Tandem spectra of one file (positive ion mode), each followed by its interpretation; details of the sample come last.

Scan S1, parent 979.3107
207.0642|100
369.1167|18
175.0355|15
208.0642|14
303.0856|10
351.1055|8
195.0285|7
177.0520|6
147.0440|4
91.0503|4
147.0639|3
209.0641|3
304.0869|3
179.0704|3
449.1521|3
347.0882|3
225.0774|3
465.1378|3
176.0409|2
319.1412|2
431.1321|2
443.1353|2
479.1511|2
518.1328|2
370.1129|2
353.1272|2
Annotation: The ion is C45H55O24+. Confidence 0.99. Retention 3.0 min.
Assigned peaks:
369.1167: C17H21O9+
351.1055: C17H19O8+
303.0856: C16H15O6+
207.0642: C11H11O4+
195.0285: C9H7O5+
177.0520: C10H9O3+
147.0440: C9H7O2+

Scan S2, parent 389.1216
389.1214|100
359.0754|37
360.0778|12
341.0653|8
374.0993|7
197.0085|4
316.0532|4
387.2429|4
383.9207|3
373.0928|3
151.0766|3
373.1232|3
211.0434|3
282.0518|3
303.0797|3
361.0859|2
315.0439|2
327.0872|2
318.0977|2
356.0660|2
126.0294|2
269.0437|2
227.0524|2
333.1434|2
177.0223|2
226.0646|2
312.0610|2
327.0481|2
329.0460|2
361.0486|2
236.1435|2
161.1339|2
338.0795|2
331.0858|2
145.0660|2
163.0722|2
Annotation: 5-Demethylnobiletin, COc1ccc(-c2cc(=O)c3c(O)c(OC)c(OC)c(OC)c3o2)cc1OC or a close isomer (C20H20O8, [M+H]+). Confidence 0.93. Retention 4.4 min.
Candidates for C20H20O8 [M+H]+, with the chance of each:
5-Demethylnobiletin, COc1ccc(-c2cc(=O)c3c(O)c(OC)c(OC)c(OC)c3o2)cc1OC, p=0.44
COc1ccc(-c2coc3c(OC)c(OC)c(OC)c(O)c3c2=O)cc1OC, p=0.13
UNII-8YB4C23QVN, COc1ccc(-c2cc(=O)c3c(OC)c(OC)c(O)c(OC)c3o2)cc1OC, p=0.09
something else, p=0.34
Assigned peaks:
389.1214: precursor
374.0993: C19H18O8+•
359.0754: C18H15O8+
341.0653: C18H13O7+
327.0481: C17H11O7+
316.0532: C16H12O7+•
269.0437: C15H9O5+
227.0524: C10H11O6+
211.0434: C6H11O8+

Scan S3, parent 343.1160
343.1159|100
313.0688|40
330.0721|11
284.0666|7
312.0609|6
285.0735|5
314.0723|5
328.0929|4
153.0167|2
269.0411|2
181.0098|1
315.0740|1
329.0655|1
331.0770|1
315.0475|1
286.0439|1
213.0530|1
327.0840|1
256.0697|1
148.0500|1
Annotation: C19H18O6, [M+H]+: 6-Demethoxytangeretin or an isomer (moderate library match). COc1ccc(-c2cc(=O)c3c(OC)cc(OC)c(OC)c3o2)cc1. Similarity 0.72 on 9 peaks. Retention 4.9 min.
Assigned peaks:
343.1159: precursor
327.0840: C18H15O6+
313.0688: C17H13O6+
285.0735: C16H13O5+
284.0666: C16H12O5+•
153.0167: C7H5O4+

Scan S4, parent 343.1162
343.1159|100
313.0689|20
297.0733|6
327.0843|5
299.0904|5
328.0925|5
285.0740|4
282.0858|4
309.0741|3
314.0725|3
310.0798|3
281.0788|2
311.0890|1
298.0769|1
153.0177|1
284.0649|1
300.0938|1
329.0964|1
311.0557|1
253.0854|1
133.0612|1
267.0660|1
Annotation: Putatively Scutellarein tetramethyl ether (C19H18O6, [M+H]+): COc1ccc(-c2cc(=O)c3c(OC)c(OC)c(OC)cc3o2)cc1 The spectrum does not separate it from 7,3',4',5'-tetramethoxyflavone (COc1ccc2c(=O)cc(-c3cc(OC)c(OC)c(OC)c3)oc2c1). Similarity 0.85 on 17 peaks. Retention 5.3 min.
Assigned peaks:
343.1159: precursor
328.0925: C18H16O6+•
327.0843: C18H15O6+
313.0689: C17H13O6+
311.0890: C18H15O5+
310.0798: C18H14O5+•
309.0741: C18H13O5+
299.0904: C17H15O5+
297.0733: C17H13O5+
285.0740: C16H13O5+
282.0858: C17H14O4+•
281.0788: C17H13O4+
253.0854: C16H13O3+
153.0177: C7H5O4+

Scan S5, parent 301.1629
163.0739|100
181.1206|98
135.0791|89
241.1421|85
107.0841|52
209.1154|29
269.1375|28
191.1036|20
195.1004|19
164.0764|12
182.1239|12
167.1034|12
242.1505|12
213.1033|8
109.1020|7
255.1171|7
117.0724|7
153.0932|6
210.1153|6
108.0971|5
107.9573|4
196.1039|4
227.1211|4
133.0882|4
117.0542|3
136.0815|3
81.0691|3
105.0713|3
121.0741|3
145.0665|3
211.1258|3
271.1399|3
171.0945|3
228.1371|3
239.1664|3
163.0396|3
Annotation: Ion C15H25O6+, likely [M+H]+ of C15H24O6; structure open. Confidence 0.97. Retention 5.7 min.
Assigned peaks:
269.1375: C14H21O5+
241.1421: C13H21O4+
209.1154: C12H17O3+
195.1004: C11H15O3+
181.1206: C11H17O2+
163.0739: C10H11O2+
135.0791: C9H11O+
107.0841: C8H11+

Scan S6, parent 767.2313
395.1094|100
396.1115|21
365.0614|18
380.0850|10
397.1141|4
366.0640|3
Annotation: The ion is C40H40NaO14+. Confidence 1.00. Retention 5.7 min.

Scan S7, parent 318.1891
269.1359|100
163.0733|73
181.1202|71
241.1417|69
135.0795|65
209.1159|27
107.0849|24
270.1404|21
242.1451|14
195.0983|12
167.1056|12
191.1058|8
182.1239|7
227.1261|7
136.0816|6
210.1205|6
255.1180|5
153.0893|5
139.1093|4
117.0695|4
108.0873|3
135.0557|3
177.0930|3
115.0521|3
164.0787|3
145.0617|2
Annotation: Ion C15H28NO6+, likely [M+NH4]+ of C15H24O6; structure open. Confidence 0.96. Retention 5.8 min.
Assigned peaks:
269.1359: C14H21O5+
241.1417: C13H21O4+
227.1261: C12H19O4+
209.1159: C12H17O3+
191.1058: C12H15O2+
181.1202: C11H17O2+
167.1056: C10H15O2+
163.0733: C10H11O2+
153.0893: C9H13O2+
135.0795: C9H11O+
107.0849: C8H11+

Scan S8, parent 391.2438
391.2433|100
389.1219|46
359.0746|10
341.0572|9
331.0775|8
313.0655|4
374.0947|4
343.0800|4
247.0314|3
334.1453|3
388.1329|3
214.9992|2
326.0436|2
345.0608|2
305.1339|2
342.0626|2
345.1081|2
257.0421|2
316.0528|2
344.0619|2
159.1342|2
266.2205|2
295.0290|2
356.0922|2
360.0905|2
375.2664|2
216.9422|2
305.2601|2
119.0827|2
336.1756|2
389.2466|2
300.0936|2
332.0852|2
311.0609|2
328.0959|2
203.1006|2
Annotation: Unknown. Retention 6.2 min.

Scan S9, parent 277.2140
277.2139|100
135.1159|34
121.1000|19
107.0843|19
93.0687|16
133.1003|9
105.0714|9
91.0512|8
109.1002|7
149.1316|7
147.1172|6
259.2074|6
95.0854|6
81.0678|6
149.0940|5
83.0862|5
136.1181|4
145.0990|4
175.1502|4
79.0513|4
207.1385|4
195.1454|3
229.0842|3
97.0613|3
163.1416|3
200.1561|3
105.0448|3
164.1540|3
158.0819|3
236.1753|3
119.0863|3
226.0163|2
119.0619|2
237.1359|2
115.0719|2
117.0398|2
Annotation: The ion is C18H29O2+. Confidence 1.00. Retention 6.8 min.
Assigned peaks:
277.2139: precursor
149.1316: C11H17+
149.0940: C10H13O+
145.0990: C11H13+
135.1159: C10H15+
133.1003: C10H13+
121.1000: C9H13+
109.1002: C8H13+
107.0843: C8H11+
95.0854: C7H11+
93.0687: C7H9+

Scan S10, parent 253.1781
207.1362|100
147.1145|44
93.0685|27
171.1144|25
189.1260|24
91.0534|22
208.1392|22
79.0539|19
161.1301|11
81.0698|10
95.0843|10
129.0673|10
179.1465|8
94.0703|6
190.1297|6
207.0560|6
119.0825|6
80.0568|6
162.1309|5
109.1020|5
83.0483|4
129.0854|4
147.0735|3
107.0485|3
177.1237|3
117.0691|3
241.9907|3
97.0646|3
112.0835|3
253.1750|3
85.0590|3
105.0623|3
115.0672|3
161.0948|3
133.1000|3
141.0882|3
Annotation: The ion is C15H25O3+. Confidence 1.00. Retention 7.1 min.
Assigned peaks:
253.1750: precursor
207.1362: C13H19O2+
189.1260: C13H17O+
171.1144: C13H15+
161.1301: C12H17+
147.1145: C11H15+
95.0843: C7H11+
93.0685: C7H9+
91.0534: C7H7+
83.0483: C5H7O+
81.0698: C6H9+
79.0539: C6H7+

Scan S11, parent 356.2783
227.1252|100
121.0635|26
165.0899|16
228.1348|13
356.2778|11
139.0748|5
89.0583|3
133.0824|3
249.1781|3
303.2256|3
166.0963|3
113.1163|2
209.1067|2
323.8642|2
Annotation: The ion is C20H38NO4+. Confidence 1.00. Retention 7.5 min.
Assigned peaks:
356.2778: precursor
227.1252: C12H19O4+
165.0899: C10H13O2+
139.0748: C8H11O2+
121.0635: C8H9O+

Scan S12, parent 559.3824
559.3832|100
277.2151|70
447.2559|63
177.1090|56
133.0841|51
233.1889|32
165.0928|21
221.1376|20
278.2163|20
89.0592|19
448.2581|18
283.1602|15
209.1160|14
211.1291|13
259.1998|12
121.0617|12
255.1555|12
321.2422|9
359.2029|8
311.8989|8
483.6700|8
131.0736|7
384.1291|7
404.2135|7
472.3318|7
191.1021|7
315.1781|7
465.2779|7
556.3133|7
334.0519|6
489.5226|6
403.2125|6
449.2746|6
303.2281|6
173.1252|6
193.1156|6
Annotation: Ion C30H55O9+, likely [M+H]+ of C30H54O9; structure open. Confidence 0.92. Retention 7.7 min.
Candidates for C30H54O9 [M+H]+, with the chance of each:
Anapoe-X-114, CC(C)(C)CC(C)(C)c1ccc(OCCOCCOCCOCCOCCOCCOCCOCCO)cc1, p=0.46
something else, p=0.54
Assigned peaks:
559.3832: precursor
449.2746: C22H41O9+
447.2559: C22H39O9+
359.2029: C18H31O7+
321.2422: C20H33O3+
315.1781: C16H27O6+
303.2281: C20H31O2+
277.2151: C18H29O2+
255.1555: C14H23O4+
233.1889: C16H25O+
221.1376: C10H21O5+
209.1160: C12H17O3+
133.0841: C6H13O3+
89.0592: C4H9O2+

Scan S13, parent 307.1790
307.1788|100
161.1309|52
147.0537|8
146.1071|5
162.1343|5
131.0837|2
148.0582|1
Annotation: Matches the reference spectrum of Fenazaquin. Formula C20H22N2O, ion [M+H]+, structure CC(C)(C)c1ccc(CCOc2ncnc3ccccc23)cc1. No standard was run, so an isomer is possible. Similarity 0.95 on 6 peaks. Retention 8.2 min.
Assigned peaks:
307.1788: precursor
161.1309: C12H17+ (piece *CCc1ccc(C(C)(C)C)cc1)
147.0537: C8H7N2O+ (piece *Oc1ncnc2ccccc12)
131.0837: C10H11+

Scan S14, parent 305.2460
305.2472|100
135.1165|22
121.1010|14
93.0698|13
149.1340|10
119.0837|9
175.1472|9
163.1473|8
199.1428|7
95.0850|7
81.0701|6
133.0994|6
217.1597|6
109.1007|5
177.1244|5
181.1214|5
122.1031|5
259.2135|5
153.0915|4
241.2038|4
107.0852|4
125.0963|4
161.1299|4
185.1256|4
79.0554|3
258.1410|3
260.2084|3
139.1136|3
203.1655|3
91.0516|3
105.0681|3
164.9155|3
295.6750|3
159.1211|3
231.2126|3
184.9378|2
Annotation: The ion is C20H33O2+. Confidence 0.99. Retention 8.8 min.
Assigned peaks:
305.2472: precursor
181.1214: C11H17O2+
175.1472: C13H19+
163.1473: C12H19+
135.1165: C10H15+
133.0994: C10H13+
125.0963: C8H13O+
121.1010: C9H13+
119.0837: C9H11+
109.1007: C8H13+
107.0852: C8H11+
105.0681: C8H9+
95.0850: C7H11+
93.0698: C7H9+
81.0701: C6H9+

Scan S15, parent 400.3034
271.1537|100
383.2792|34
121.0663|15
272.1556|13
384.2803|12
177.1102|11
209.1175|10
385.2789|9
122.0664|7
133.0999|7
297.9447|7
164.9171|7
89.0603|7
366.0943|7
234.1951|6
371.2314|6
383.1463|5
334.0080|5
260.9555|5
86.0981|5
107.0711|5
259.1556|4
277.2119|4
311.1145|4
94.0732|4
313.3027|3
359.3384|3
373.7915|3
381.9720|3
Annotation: Ion C22H42NO5+, likely [M+NH4]+ of C22H38O5; structure open. Confidence 0.92. Retention 9.1 min.
Candidates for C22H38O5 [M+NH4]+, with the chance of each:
Triton X-45(n=4), CC(C)(C)CC(C)(C)c1ccc(OCCOCCOCCOCCO)cc1, p=0.52
CCCCCC(C)(C)c1ccc(OCCOCCOCCOCCO)cc1, p=0.03
something else, p=0.45
Assigned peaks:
383.2792: C22H39O5+
271.1537: C14H23O5+
133.0999: C10H13+

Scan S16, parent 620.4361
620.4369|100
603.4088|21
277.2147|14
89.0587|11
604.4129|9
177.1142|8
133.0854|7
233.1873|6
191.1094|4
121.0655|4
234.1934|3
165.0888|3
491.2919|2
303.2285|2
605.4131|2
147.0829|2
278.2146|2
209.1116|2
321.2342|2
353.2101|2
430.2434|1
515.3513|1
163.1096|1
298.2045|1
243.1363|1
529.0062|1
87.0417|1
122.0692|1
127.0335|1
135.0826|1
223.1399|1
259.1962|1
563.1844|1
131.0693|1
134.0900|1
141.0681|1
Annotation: The ion is C32H62NO10+. Confidence 0.99. Retention 9.2 min.
Assigned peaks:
620.4369: precursor
603.4088: C32H59O10+
515.3513: C28H51O8+
303.2285: C20H31O2+
277.2147: C18H29O2+
243.1363: C16H19O2+
233.1873: C16H25O+
177.1142: C11H15NO+•
165.0888: C10H13O2+
163.1096: C11H15O+
141.0681: C11H9+
133.0854: C6H13O3+
131.0693: C6H11O3+
89.0587: C4H9O2+

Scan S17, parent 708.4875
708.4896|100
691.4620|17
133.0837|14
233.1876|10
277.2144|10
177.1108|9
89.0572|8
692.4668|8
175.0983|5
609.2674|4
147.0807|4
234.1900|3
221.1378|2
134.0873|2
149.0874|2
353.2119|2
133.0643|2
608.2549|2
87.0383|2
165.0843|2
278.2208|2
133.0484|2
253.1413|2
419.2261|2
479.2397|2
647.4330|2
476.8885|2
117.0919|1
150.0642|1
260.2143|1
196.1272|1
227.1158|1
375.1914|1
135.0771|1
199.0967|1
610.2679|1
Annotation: The ion is C36H70NO12+. Confidence 0.98. Retention 9.8 min.
Assigned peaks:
708.4896: precursor
691.4620: C36H67O12+
647.4330: C34H63O11+
419.2261: C20H35O9+
375.1914: C25H27O3+
277.2144: C18H29O2+
253.1413: C14H21O4+
233.1876: C16H25O+
221.1378: C10H21O5+
177.1108: C8H17O4+
175.0983: C11H13NO+•
133.0837: C6H13O3+
133.0643: C9H9O+
133.0484: C5H9O4+

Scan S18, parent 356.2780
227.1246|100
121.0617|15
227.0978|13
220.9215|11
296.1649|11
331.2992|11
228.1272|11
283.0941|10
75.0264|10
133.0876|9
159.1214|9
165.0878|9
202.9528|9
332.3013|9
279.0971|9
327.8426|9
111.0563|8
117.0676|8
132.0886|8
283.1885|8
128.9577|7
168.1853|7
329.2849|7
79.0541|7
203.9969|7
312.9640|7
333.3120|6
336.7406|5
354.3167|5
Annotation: The ion is C20H38NO4+. Confidence 0.93. Retention 10.2 min.
Assigned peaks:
283.1885: C16H27O4+
227.1246: C12H19O4+
79.0541: C6H7+

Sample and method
Organism or sample type: Citrus sinensis
Instrument: maXis 4G
Extract: ethanol (100%)
Material: leaf
Title: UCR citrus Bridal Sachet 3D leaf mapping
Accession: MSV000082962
